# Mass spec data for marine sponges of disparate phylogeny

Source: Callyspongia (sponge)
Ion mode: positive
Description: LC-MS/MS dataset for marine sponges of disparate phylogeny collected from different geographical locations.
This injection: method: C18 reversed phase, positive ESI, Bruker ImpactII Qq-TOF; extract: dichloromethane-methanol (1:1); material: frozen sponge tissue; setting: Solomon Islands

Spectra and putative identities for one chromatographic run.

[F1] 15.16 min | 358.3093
	79.0544	2
	81.0700	2
	83.0862	1
	95.0855	2
	103.0544	3
	105.0697	71 "C8H9+"
	106.0734	6
	121.1002	1
	122.0961	13 "C8H12N+"
	148.0757	3
	358.3103	100 "C24H40NO+ precursor"
Likely formula C24H39NO ([M+H]+, ion C24H40NO+). (p = 0.95)

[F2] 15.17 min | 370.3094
	81.0700	4 "C6H9+"
	83.0862	3 "C6H11+"
	95.0855	8 "C7H11+"
	97.1011	3 "C7H13+"
	103.0540	3 "C8H7+"
	105.0697	90 "C8H9+"
	106.0736	6
	109.1011	6 "C8H13+"
	120.0800	3 "C8H10N+"
	122.0962	36 "C8H12N+"
	123.0996	3
	144.0808	9 "C10H10N+"
	148.0759	5 "C9H10NO+"
	190.1225	3 "C12H16NO+"
	204.1376	3 "C13H18NO+"
	218.1537	3 "C14H20NO+"
	231.2085	3
	370.3104	100 "C25H40NO+ precursor"
Level 3: related to FA 16:2 amide of phenethylamine, with +CH2 (+14.0157 Da). 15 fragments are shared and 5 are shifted. Formula C25H39NO, [M+H]+. Reads as one more CH2 (methylated form or homolog).

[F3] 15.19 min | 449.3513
	81.0698	2
	95.0855	3
	109.1012	3
	144.0804	100 "C10H10N+"
	145.0837	10
	161.1069	16 "C10H13N2+"
	313.2273	3
	325.2276	3
	367.2742	2
	381.2905	3
	393.2903	2
	449.3527	30 "C30H45N2O+ precursor"
Likely formula C30H44N2O ([M+H]+, ion C30H45N2O+). (p = 0.91).
Possible structures for C30H44N2O [M+H]+ (probability): 5% CC(C)=CCCC(C)=CCCC(C)=CCCC(C)CC(=O)NCCc1c[nH]c2ccccc12 (in silico) | 3% CC1=C(CCC(C)CC(=O)NCCc2c[nH]c3ccccc23)C2(C)CCCC(C)(C)C2CC1 (in silico) | 92% something else

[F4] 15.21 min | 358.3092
	69.0699	2
	79.0542	2
	81.0698	2
	83.0856	2
	95.0856	3
	97.1008	2
	103.0539	3
	105.0697	75 "C8H9+"
	106.0729	6
	109.1011	2
	122.0965	14 "C8H12N+"
	148.0759	3 "C9H10NO+"
	358.3103	100 "C24H40NO+ precursor"
Likely formula C24H39NO ([M+H]+, ion C24H40NO+). (p = 0.96)

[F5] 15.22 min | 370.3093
	81.0700	4 "C6H9+"
	95.0856	7 "C7H11+"
	105.0698	86 "C8H9+"
	106.0735	6
	107.0855	3
	109.1016	6 "C8H13+"
	122.0962	35 "C8H12N+"
	123.0991	4
	144.0811	17 "C10H10N+"
	148.0752	7 "C9H10NO+"
	204.1383	4 "C13H18NO+"
	246.1838	3
	368.2902	3
	370.3109	100 "C25H40NO+ precursor"
Ion formula probably C25H40NO+. (p = 0.76)

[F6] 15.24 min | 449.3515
	81.0700	3
	95.0856	4
	107.0857	2
	109.1012	4
	121.1010	2
	123.1169	2
	144.0805	100 "C10H10N+"
	145.0837	12
	161.1071	15 "C10H13N2+"
	313.2274	3
	325.2281	3
	381.2904	3
	393.2901	2
	449.3530	27 "C30H45N2O+ precursor"
Likely formula C30H44N2O ([M+H]+, ion C30H45N2O+). (p = 0.91).
Possible structures for C30H44N2O [M+H]+ (probability): 5% CC(C)=CCCC(C)=CCCC(C)=CCCC(C)CC(=O)NCCc1c[nH]c2ccccc12 (in silico) | 3% CC1=C(CCC(C)CC(=O)NCCc2c[nH]c3ccccc23)C2(C)CCCC(C)(C)C2CC1 (in silico) | 92% something else

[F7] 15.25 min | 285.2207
	81.0696	5 "C6H9+"
	93.0699	8 "C7H9+"
	105.0698	8 "C8H9+"
	107.0854	6 "C8H11+"
	109.0645	9 "C7H9O+"
	119.0850	5 "C9H11+"
	121.1013	5 "C9H13+"
	122.0719	7
	133.1008	6 "C10H13+"
	135.0799	5 "C9H11O+"
	139.1117	10 "C9H15O+"
	147.1165	6 "C11H15+"
	151.1115	100 "C10H15O+"
	152.1147	9
	177.1271	6 "C12H17O+"
	285.2213	52 "C20H29O+ precursor"
Composition C20H29O+; not identified further. (p = 0.99)

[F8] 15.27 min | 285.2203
	91.0544	8 "C7H7+"
	93.0693	10 "C7H9+"
	95.0852	5 "C7H11+"
	105.0702	10 "C8H9+"
	107.0854	7 "C8H11+"
	109.0648	13 "C7H9O+"
	119.0854	7 "C9H11+"
	121.1015	7 "C9H13+"
	122.0722	12 "C8H10O+•"
	123.0798	5 "C8H11O+"
	131.0854	5 "C10H11+"
	135.0806	8 "C9H11O+"
	139.1110	5 "C9H15O+"
	145.1004	8 "C11H13+"
	149.0961	5 "C10H13O+"
	151.1116	100 "C10H15O+"
	152.1149	11
	285.2218	60 "C20H29O+ precursor"
Composition C20H29O+; not identified further. (p = 0.99)

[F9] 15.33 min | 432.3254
	79.0544	9 "C6H7+"
	81.0700	5 "C6H9+"
	91.0543	13 "C7H7+"
	93.0699	9 "C7H9+"
	95.0856	6 "C7H11+"
	105.0698	100 "C8H9+"
	106.0733	9
	107.0856	6 "C8H11+"
	117.0699	7 "C9H9+"
	119.0853	9 "C9H11+"
	120.0811	5 "C8H10N+"
	121.1009	5 "C9H13+"
	122.0963	36 "C8H12N+"
	131.0854	11 "C10H11+"
	133.1010	7 "C10H13+"
	145.1011	8 "C11H13+"
	159.1168	6 "C12H15+"
	432.3266	26 "C30H42NO+ precursor"
Likely formula C30H41NO ([M+H]+, ion C30H42NO+). (p = 0.75)

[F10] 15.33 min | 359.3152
	71.0856	10 "C5H11+"
	81.0700	11 "C6H9+"
	85.1015	11 "C6H13+"
	95.0857	28 "C7H11+"
	97.1010	12 "C7H13+"
	105.0700	37
	109.1015	18 "C8H13+"
	111.1163	10 "C8H15+"
	122.0961	9
	123.1169	11 "C9H15+"
	137.1326	8 "C10H17+"
	267.2685	73 "C18H35O+ (loss of C3H8O3)"
	268.2719	17
	285.2799	10 "C18H37O2+ (loss of C3H6O2)"
	341.3054	100 "C21H41O3+ (loss of H2O)"
	342.3094	22
	357.2411	11
	359.3152	15 "C21H43O4+ precursor"
Level 3: C21H42O4 | [M+H]+ | MG 18:0 or isomer.

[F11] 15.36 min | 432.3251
	79.0543	6 "C6H7+"
	81.0699	4 "C6H9+"
	91.0544	11 "C7H7+"
	93.0701	8 "C7H9+"
	95.0857	5 "C7H11+"
	105.0699	100 "C8H9+"
	106.0735	8
	107.0854	6 "C8H11+"
	117.0700	6 "C9H9+"
	119.0856	8 "C9H11+"
	120.0811	5 "C8H10N+"
	121.1012	6 "C9H13+"
	122.0963	39 "C8H12N+"
	131.0853	11 "C10H11+"
	133.1009	7 "C10H13+"
	145.1011	8 "C11H13+"
	159.1168	5 "C12H15+"
	432.3263	29 "C30H42NO+ precursor"
Likely formula C30H41NO ([M+H]+, ion C30H42NO+). (p = 0.75)

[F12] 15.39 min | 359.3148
	71.0857	12 "C5H11+"
	81.0699	13 "C6H9+"
	83.0856	10 "C6H11+"
	85.1014	16 "C6H13+"
	95.0856	29 "C7H11+"
	97.1015	14 "C7H13+"
	105.0699	20
	109.1011	20 "C8H13+"
	111.1170	9 "C8H15+"
	123.1167	12 "C9H15+"
	137.1321	9 "C10H17+"
	179.1423	6
	249.2582	8 "C18H33+"
	267.2682	68 "C18H35O+ (loss of C3H8O3)"
	268.2720	16
	285.2786	9 "C18H37O2+ (loss of C3H6O2)"
	341.3051	100 "C21H41O3+ (loss of H2O)"
	342.3090	24
C21H42O4, [M+H]+: MG 18:0 or an isomer (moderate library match).

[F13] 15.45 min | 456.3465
	69.0704	8 "C5H9+"
	81.0697	3 "C6H9+"
	83.0856	4 "C6H11+"
	87.0554	3
	104.0819	5
	109.1012	3 "C8H13+"
	122.0599	5 "C7H8NO+"
	137.0596	10 "C8H9O2+"
	272.2009	16 "C18H26NO+"
	273.2046	3
	314.2120	3 "C20H28NO2+"
	389.3057	20 "C25H41O3+ (loss of C4H5N)"
	390.3087	5
	396.3265	50 "C27H42NO+ (loss of C2H4O2)"
	397.3298	14
	438.3376	5 "C29H44NO2+ (loss of H2O)"
	454.4370	6
	456.3479	100 "C29H46NO3+ precursor"
Ion formula probably C29H46NO3+. (p = 0.87).
Possible structures for C29H45NO3 [M+H]+ (probability): 18% CC(=O)OC1CCC2(C)C(C1)C(=O)CC1C3CCC4C(C)C5CCC(C)CN5CC4C3CC12 | 9% CC(=O)N1CC(C)CCC1C(C)C1(C)C2=CCC3C(CC=C4CC(O)CCC43C)C2CC1O | 73% something else

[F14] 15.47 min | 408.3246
	79.0545	8 "C6H7+"
	93.0700	10 "C7H9+"
	95.0857	9 "C7H11+"
	98.9842	8
	105.0699	100 "C8H9+"
	106.0734	8
	107.0857	8 "C8H11+"
	119.0857	8 "C9H11+"
	121.1011	8 "C9H13+"
	122.0965	39 "C8H12N+"
	133.1013	8 "C10H13+"
	137.0596	29
	144.0807	21 "C10H10N+"
	155.0104	9
	287.2374	9 "C20H31O+"
	389.3060	30 "C28H39N+•"
	390.3100	9
	408.3268	37 "C28H42NO+ precursor"
Likely formula C28H41NO ([M+H]+, ion C28H42NO+). Class: Fatty Acyls. (p = 0.91)

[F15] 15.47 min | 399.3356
	104.0817	2
	144.0806	100 "C10H10N+"
	145.0839	10
	161.1073	15 "C10H13N2+"
	397.3290	31
	399.3367	34 "C26H43N2O+ precursor"
[M+H]+, C26H42N2O, CCCCCCCCCCCCCCCC(=O)NCCc1c[nH]c2ccccc12, N-Palmitoyltryptamine [level 2] Chain, branch and double-bond positions are not determined. Belongs to Organoheterocyclic compounds > Indoles and derivatives.

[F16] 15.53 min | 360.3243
	71.0854	4 "C5H11+"
	81.0700	4 "C6H9+"
	83.0858	5 "C6H11+"
	85.1015	5 "C6H13+"
	95.0855	12 "C7H11+"
	97.1009	5 "C7H13+"
	105.0698	83 "C8H9+"
	106.0733	6
	109.1016	9 "C8H13+"
	111.1169	4
	122.0962	15 "C8H12N+"
	123.1161	5 "C9H15+"
	267.2678	18
	268.2717	4
	341.3053	25
	342.3089	6
	358.3104	15
	360.3261	100 "C24H42NO+ precursor"
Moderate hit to C16 0 N-Acyl 2-phenylethylamine, CCCCCCCCCCCCCCCC(=O)NCCc1ccccc1; C24H41NO as [M+H]+. The formula is firmer than the structure. The spectrum does not place double bonds or branches.

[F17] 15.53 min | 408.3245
	79.0539	7 "C6H7+"
	93.0704	9 "C7H9+"
	95.0854	11 "C7H11+"
	98.9843	17
	105.0697	100 "C8H9+"
	106.0734	8
	107.0862	8 "C8H11+"
	119.0852	7 "C9H11+"
	121.1009	8 "C9H13+"
	122.0964	50 "C8H12N+"
	133.1013	8 "C10H13+"
	137.0594	11
	144.0812	14 "C10H10N+"
	155.0101	27
	287.2366	10 "C20H31O+"
	389.3044	14
	394.4049	9
	408.3260	47 "C28H42NO+ precursor"
Likely formula C28H41NO ([M+H]+, ion C28H42NO+). Class: Fatty Acyls. (p = 0.92)

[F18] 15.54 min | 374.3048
	81.0703	7 "C6H9+"
	83.0855	3 "C6H11+"
	95.0855	16 "C7H11+"
	97.1011	3 "C7H13+"
	105.0697	55 "C8H9+"
	106.0730	4
	109.1010	9 "C8H13+"
	111.1163	2
	122.0962	14 "C8H12N+"
	123.1165	5 "C9H15+"
	125.1329	2
	148.0752	4 "C9H10NO+"
	207.2109	2 "C15H27+"
	225.2214	4 "C15H29O+"
	267.2681	3 "C18H35O+"
	341.3063	4
	356.2953	3 "C24H38NO+ (loss of H2O)"
	374.3055	100 "C24H40NO2+ precursor"
Composition C24H40NO2+; not identified further. Class: Fatty Acyls. (p = 1.00)

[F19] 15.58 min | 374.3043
	67.0548	3 "C5H7+"
	81.0702	8 "C6H9+"
	83.0855	4 "C6H11+"
	95.0857	20 "C7H11+"
	97.1013	4 "C7H13+"
	105.0699	54 "C8H9+"
	106.0729	4
	109.1011	10 "C8H13+"
	111.1171	3 "C8H15+"
	122.0964	14 "C8H12N+"
	123.1164	5 "C9H15+"
	225.2223	6 "C15H29O+"
	267.2685	19 "C18H35O+"
	341.3056	24
	342.3084	4
	356.2954	3 "C24H38NO+ (loss of H2O)"
	359.3164	6
	374.3058	100 "C24H40NO2+ precursor"
Composition C24H40NO2+; not identified further. Class: Fatty Acyls. (p = 1.00)

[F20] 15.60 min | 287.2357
	81.0701	2
	105.0701	3
	109.0648	10 "C7H9O+"
	109.1017	2
	122.0725	9
	123.0803	3
	135.0807	3
	151.1115	100 "C10H15O+"
	152.1149	8
	165.1274	2
	285.2780	3
	287.2368	95 "C20H31O+ precursor"
Composition C20H31O+; not identified further. (p = 0.98)

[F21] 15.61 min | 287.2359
	81.0700	2
	95.0854	3
	105.0697	2
	109.0652	9 "C7H9O+"
	122.0727	7
	123.0796	2
	135.0803	3
	151.1116	100 "C10H15O+"
	152.1149	11
	165.1272	2
	285.2776	2
	287.2367	65 "C20H31O+ precursor"
Composition C20H31O+; not identified further. (p = 0.98)

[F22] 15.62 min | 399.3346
	144.0807	100 "C10H10N+"
	145.0838	10
	161.1072	14 "C10H13N2+"
	382.3105	2 "C26H40NO+ (loss of NH3)"
	399.3369	31
[M+H]+, C26H42N2O, CCCCCCCCCCCCCCCC(=O)NCCc1c[nH]c2ccccc12, N-Palmitoyltryptamine [level 2] Branching and double-bond position are not determined by this spectrum.

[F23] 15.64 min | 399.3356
	144.0807	100 "C10H10N+"
	145.0838	11
	161.1071	12 "C10H13N2+"
	382.3108	2 "C26H40NO+ (loss of NH3)"
	399.3370	27 "C26H43N2O+ precursor"
Neutral formula C26H42N2O ([M+H]+); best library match N-Palmitoyltryptamine, SMILES C(CCCCCCCCCCCCCC)C(=O)NCCc1c[nH]c2ccccc12. Chain, branch and double-bond positions are not determined. Class: Organoheterocyclic compounds > Indoles and derivatives.

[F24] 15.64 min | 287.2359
	81.0705	3
	93.0697	2
	95.0859	3
	105.0702	3
	109.0645	10 "C7H9O+"
	109.1008	3
	119.0852	3
	122.0720	9
	123.0796	3
	123.1176	3
	135.0804	3
	145.1012	3
	151.1116	100 "C10H15O+"
	152.1150	11
	287.2369	93 "C20H31O+ precursor"
Composition C20H31O+; not identified further. (p = 0.98)

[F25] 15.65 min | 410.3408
	81.0701	9 "C6H9+"
	95.0856	18 "C7H11+"
	105.0697	87 "C8H9+"
	106.0732	9
	109.1011	19 "C8H13+"
	122.0964	38 "C8H12N+"
	123.1164	11 "C9H15+"
	144.0804	22 "C10H10N+"
	148.0754	13 "C9H10NO+"
	218.1541	7 "C14H20NO+"
	260.2016	10 "C17H26NO+"
	274.2168	10 "C18H28NO+"
	286.2165	8 "C19H28NO+"
	300.2321	8 "C20H30NO+"
	328.2638	9 "C22H34NO+ (loss of C6H10)"
	342.2789	8 "C23H36NO+ (loss of C5H8)"
	394.4047	11
	410.3420	100 "C28H44NO+ precursor"
Composition C28H44NO+; not identified further. (p = 0.99)

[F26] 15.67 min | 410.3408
	81.0700	9 "C6H9+"
	95.0856	15 "C7H11+"
	105.0699	78 "C8H9+"
	106.0735	6
	109.1011	16 "C8H13+"
	122.0963	32 "C8H12N+"
	123.1167	10 "C9H15+"
	148.0756	14 "C9H10NO+"
	218.1538	7 "C14H20NO+"
	260.2014	9 "C17H26NO+"
	274.2163	11 "C18H28NO+"
	286.2167	7 "C19H28NO+"
	300.2325	8 "C20H30NO+"
	314.2478	7 "C21H32NO+ (loss of C7H12)"
	328.2638	8 "C22H34NO+ (loss of C6H10)"
	342.2792	8 "C23H36NO+ (loss of C5H8)"
	354.2788	7 "C24H36NO+ (loss of C4H8)"
	410.3417	100 "C28H44NO+ precursor"
Composition C28H44NO+; not identified further. (p = 0.99)

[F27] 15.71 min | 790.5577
	86.0967	2
	124.9998	2
	184.0732	100 "C5H15NO4P+"
	185.0764	5
	790.5602	22 "C42H81NO10P+ precursor"
Likely formula C42H80NO10P ([M+H]+, ion C42H81NO10P+). Class: Glycerophospholipids. (p = 0.94)

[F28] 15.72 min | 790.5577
	86.0965	4
	104.1069	2
	124.9997	3
	184.0731	100 "C5H15NO4P+"
	185.0761	8
	790.5600	29 "C42H81NO10P+ precursor"
Likely formula C42H80NO10P ([M+H]+, ion C42H81NO10P+). Class: Glycerophospholipids. (p = 0.94)

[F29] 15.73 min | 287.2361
	81.0700	5 "C6H9+"
	95.0858	6 "C7H11+"
	105.0698	8 "C8H9+"
	107.0855	4 "C8H11+"
	109.0649	5 "C7H9O+"
	135.0803	15 "C9H11O+"
	149.0966	7 "C10H13O+"
	151.1117	18 "C10H15O+"
	287.2371	100 "C20H31O+ precursor"
Composition C20H31O+; not identified further. (p = 1.00).
Possible structures for C20H30O [M+H]+ (probability): 19% 11-oxomiltiradiene, CC(C)C1=CC(=O)C2=C(CCC3C(C)(C)CCCC23C)C1 | 4% CC1=C2CC3CCC(C)C2(CC1=O)C3(C)C1CCCCC1 | 77% something else
